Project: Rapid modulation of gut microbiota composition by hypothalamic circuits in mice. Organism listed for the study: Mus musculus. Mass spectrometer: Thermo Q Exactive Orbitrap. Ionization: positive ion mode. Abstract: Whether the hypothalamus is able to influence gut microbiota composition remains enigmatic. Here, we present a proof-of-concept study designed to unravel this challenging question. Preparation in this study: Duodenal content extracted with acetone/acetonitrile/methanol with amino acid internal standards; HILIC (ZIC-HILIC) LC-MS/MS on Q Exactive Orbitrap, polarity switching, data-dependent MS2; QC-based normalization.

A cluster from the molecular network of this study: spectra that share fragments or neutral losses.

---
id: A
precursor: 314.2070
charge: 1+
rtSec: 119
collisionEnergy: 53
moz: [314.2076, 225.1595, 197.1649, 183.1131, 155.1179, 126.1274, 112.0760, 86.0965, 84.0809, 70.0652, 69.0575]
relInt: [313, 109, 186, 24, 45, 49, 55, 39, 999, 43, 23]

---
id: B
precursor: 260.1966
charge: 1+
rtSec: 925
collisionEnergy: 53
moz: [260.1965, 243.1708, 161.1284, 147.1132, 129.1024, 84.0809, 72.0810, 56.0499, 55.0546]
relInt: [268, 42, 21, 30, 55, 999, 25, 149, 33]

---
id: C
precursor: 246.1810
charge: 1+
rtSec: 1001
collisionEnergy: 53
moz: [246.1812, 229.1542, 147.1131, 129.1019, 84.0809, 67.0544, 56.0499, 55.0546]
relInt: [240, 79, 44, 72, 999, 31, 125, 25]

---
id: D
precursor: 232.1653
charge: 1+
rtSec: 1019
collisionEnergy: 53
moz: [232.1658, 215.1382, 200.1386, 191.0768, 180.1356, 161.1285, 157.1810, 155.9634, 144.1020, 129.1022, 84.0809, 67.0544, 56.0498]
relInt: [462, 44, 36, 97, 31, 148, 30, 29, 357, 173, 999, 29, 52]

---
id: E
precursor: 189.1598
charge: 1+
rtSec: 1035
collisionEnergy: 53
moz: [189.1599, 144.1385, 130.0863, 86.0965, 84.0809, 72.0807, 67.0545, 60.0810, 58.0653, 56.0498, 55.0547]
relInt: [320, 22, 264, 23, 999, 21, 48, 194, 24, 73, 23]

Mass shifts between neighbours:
B - C: 14.0155 (+CH2)
B - D: 28.0312 (+C2H4)
B - E: 71.0368 (+C3H5NO)
A - B: 54.0105 (+C3H2O)

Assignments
B: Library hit: H-Lys-Leu-OH; C12H25N3O3; [M+H]+; CC(C)CC(NC(=O)C(N)CCCCN)C(=O)O. No standard was run, so an isomer is possible.
C: Fragments: 229.1542 C11H21N2O3+, 84.0809 C5H10N+, 56.0499 C3H6N+. Likely formula C11H23N3O3 ([M+H]+, ion C11H24N3O3+). Confidence 0.99.
D: Likely formula C10H21N3O3 ([M+H]+, ion C10H22N3O3+).
E: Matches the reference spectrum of Nepsilon,nepsilon,nepsilon-trimethyllysine. Formula C9H20N2O2, ion [M+H]+, structure C[N+](C)(C)CCCCC(N)C(=O)[O-].
A: Formula only (level 4): C15H27N3O4, [M+H]+.
